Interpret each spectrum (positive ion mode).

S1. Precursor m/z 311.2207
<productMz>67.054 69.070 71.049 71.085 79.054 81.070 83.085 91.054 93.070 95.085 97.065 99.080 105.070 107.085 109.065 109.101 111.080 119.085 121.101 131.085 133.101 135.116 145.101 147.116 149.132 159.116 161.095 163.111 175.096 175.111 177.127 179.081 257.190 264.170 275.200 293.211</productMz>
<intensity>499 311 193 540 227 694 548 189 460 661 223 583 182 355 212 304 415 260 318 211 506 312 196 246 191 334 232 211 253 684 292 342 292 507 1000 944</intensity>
<ion>"C5H7+" "C5H9+" "C4H7O+" "C5H11+" "C6H7+" "C6H9+" "C6H11+" "C7H7+" "C7H9+" "C7H11+" "C6H9O+" "C6H11O+" "C8H9+" "C8H11+" "C7H9O+" "C8H13+" "C7H11O+" "C9H11+ loss of C9H20O4" "C9H13+ loss of C9H18O4" "C10H11+ loss of C8H20O4" "C10H13+ loss of C8H18O4" "C10H15+ loss of C8H16O4" "C11H13+ loss of C7H18O4" "C11H15+ loss of C7H16O4" "C11H17+ loss of C7H14O4" "C12H15+ loss of C6H16O4" "C11H13O+ loss of C7H18O3" "C11H15O+ loss of C7H16O3" "C8H15O4+ loss of C10H16" "" "C12H17O+ loss of C6H14O3" "" "C18H25O+ loss of 3 H2O" "" "C18H27O2+ loss of 2 H2O" "C18H29O3+ loss of H2O"</ion>
Result: Ion formula C18H31O4+; adduct and structure open. (p = 1.00). Observed at 4.8 min.

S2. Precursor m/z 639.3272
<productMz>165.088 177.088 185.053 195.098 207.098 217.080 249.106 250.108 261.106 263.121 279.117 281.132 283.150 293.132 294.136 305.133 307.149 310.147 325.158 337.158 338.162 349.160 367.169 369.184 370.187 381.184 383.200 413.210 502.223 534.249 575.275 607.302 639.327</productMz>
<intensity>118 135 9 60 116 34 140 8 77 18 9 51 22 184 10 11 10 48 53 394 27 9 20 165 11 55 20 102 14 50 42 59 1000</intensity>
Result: Unassigned. Observed at 4.7 min.

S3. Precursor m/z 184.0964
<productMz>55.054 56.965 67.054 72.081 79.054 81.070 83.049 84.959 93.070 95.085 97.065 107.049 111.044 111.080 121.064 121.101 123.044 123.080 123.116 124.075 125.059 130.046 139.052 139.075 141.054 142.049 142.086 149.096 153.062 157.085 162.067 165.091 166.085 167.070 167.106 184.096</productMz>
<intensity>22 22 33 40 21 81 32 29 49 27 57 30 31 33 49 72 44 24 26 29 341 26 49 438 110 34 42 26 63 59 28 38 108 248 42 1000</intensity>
<ion>"C4H7+ loss of C5H7NO3" "" "C5H7+ loss of C4H7NO3" "C4H10N+ loss of C5H4O3" "C6H7+ loss of C3H7NO3" "C6H9+ loss of C3H5NO3" "C5H7O+ loss of C4H7NO2" "" "C7H9+ loss of C2H5NO3" "C7H11+ loss of C2H3NO3" "C6H9O+ loss of C3H5NO2" "C7H7O+ loss of C2H7NO2" "C6H7O2+ loss of C3H7NO" "C7H11O+ loss of C2H3NO2" "C8H9O+ loss of CH5NO2" "" "C7H7O2+ loss of C2H7NO" "C8H11O+ loss of CH3NO2" "" "C7H10NO+ loss of C2H4O2" "C7H9O2+ loss of C2H5NO" "" "" "C8H11O2+ loss of CH3NO" "C7H9O3+ loss of C2H5N" "C6H8NO3+ loss of C3H6" "C7H12NO2+ loss of C2H2O" "" "" "C8H13O3+ loss of HCN" "" "" "C9H12NO2+ loss of H2O" "C9H11O3+ loss of NH3" "" "precursor"</ion>
Result: C9H14NO3+; most likely C9H13NO3 as [M+H]+. No structure assigned. (p = 0.92). Observed at 4.8 min.
Chance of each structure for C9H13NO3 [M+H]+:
3-Aipta, CC(=O)C1=C(O)C(C(C)C)NC1=O 20%
not listed 80%

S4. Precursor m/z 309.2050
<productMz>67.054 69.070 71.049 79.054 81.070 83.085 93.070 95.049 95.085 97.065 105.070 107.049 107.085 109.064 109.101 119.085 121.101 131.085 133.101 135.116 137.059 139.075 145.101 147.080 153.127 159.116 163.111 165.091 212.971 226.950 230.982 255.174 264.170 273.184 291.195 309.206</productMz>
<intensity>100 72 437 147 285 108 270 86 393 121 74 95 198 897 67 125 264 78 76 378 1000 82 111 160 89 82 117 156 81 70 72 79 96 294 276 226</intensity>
<ion>"C5H7+" "C5H9+" "C4H7O+" "C6H7+" "C6H9+" "C6H11+" "C7H9+" "C6H7O+" "C7H11+" "C6H9O+" "C8H9+" "C7H7O+" "C8H11+" "C7H9O+" "C8H13+" "C9H11+ loss of C9H18O4" "C9H13+ loss of C9H16O4" "C10H11+ loss of C8H18O4" "C10H13+ loss of C8H16O4" "C10H15+ loss of C8H14O4" "C8H9O2+ loss of C10H20O2" "C8H11O2+ loss of C10H18O2" "C11H13+ loss of C7H16O4" "C10H11O+ loss of C8H18O3" "C10H17O+ loss of C8H12O3" "C12H15+ loss of C6H14O4" "C11H15O+ loss of C7H14O3" "C10H13O2+ loss of C8H16O2" "" "" "" "C18H23O+ loss of 3 H2O" "" "C18H25O2+ loss of 2 H2O" "C18H27O3+ loss of H2O" "precursor"</ion>
Result: Ion formula C18H29O4+; adduct and structure open. (p = 0.99). Observed at 4.8 min.

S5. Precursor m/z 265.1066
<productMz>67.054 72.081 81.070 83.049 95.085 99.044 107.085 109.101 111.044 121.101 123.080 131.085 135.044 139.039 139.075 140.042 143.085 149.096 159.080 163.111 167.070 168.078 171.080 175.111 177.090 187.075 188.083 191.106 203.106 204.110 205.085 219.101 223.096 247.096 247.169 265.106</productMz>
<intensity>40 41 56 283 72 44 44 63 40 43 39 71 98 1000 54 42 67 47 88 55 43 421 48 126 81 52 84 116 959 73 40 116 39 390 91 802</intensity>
<ion>"C5H7+ loss of C9H10O5" "" "C6H9+ loss of C8H8O5" "C5H7O+ loss of C9H10O4" "C7H11+ loss of C7H6O5" "C5H7O2+ loss of C9H10O3" "C8H11+ loss of C6H6O5" "C8H13+ loss of C6H4O5" "C6H7O2+ loss of C8H10O3" "C9H13+ loss of C5H4O5" "" "C10H11+ loss of C4H6O5" "C8H7O2+ loss of C6H10O3" "C7H7O3+ loss of C7H10O2" "C8H11O2+ loss of C6H6O3" "" "C11H11+ loss of C3H6O5" "C10H13O+ loss of C4H4O4" "C11H11O+ loss of C3H6O4" "C11H15O+ loss of C3H2O4" "C9H11O3+ loss of C5H6O2" "C9H12O3+•" "C12H11O+ loss of C2H6O4" "C12H15O+ loss of C2H2O4" "C11H13O2+ loss of C3H4O3" "C12H11O2+ loss of C2H6O3" "" "C12H15O2+ loss of C2H2O3" "C13H15O2+ loss of CH2O3" "" "C12H13O3+ loss of C2H4O2" "C13H15O3+ loss of CH2O2" "" "C14H15O4+ loss of H2O" "" "precursor"</ion>
Result: Ion formula C14H17O5+; adduct and structure open. (p = 1.00). Observed at 4.7 min.

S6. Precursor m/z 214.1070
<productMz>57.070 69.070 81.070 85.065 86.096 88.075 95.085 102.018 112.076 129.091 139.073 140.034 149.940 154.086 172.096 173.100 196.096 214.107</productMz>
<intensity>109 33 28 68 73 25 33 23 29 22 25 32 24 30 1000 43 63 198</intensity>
<ion>"C4H9+ loss of C6H7NO4" "" "" "C5H9O+ loss of C5H7NO3" "C5H12N+ loss of C5H4O4" "" "" "" "" "" "" "" "" "" "C8H14NO3+ loss of C2H2O" "" "C10H14NO3+ loss of H2O" "precursor"</ion>
Result: Ion formula C10H16NO4+; adduct and structure open. (p = 1.00). Observed at 4.8 min.

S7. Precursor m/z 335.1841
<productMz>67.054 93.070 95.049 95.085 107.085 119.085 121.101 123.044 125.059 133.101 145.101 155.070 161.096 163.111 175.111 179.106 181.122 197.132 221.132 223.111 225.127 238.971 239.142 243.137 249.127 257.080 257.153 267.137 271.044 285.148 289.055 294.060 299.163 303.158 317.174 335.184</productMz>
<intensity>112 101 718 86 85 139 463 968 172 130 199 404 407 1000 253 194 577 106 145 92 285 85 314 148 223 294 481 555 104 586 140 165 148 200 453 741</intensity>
<ion>"C5H7+" "C7H9+" "C6H7O+" "C7H11+" "C8H11+" "C9H11+" "C9H13+" "C7H7O2+" "C7H9O2+" "C10H13+" "C11H13+ loss of C8H14O5" "C8H11O3+ loss of C11H16O2" "C11H13O+ loss of C8H14O4" "C11H15O+ loss of C8H12O4" "C12H15O+ loss of C7H12O4" "C11H15O2+ loss of C8H12O3" "C11H17O2+ loss of C8H10O3" "C15H17+ loss of C4H10O5" "C17H17+ loss of C2H10O5" "C16H15O+ loss of C3H12O4" "C16H17O+ loss of C3H10O4" "" "C17H19O+ loss of C2H8O4" "C16H19O2+ loss of C3H8O3" "C18H17O+ loss of CH10O4" "" "C17H21O2+ loss of C2H6O3" "C18H19O2+ loss of CH8O3" "" "C18H21O3+ loss of CH6O2" "" "" "C19H23O3+ loss of 2 H2O" "C18H23O4+ loss of CH4O" "C19H25O4+ loss of H2O" "precursor"</ion>
Result: Ion formula C19H27O5+; adduct and structure open. (p = 1.00). Observed at 4.9 min.

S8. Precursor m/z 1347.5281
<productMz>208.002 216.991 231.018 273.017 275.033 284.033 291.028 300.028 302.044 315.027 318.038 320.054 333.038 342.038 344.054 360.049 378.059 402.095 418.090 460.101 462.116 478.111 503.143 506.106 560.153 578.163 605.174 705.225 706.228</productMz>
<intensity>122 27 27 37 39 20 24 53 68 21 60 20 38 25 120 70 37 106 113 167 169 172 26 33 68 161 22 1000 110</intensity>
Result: No annotation. Observed at 4.8 min.

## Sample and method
Sample origin: Alternaria
Mass spectrometer: Q Exactive
Preparation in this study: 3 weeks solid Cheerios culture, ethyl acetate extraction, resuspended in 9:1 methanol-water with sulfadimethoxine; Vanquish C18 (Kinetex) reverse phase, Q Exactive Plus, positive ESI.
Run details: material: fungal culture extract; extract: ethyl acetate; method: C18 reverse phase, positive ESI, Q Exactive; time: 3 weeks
Title: Chemical and Genetic Fungal Diversity
Keywords: LCMS, ALTERNARIA
Repository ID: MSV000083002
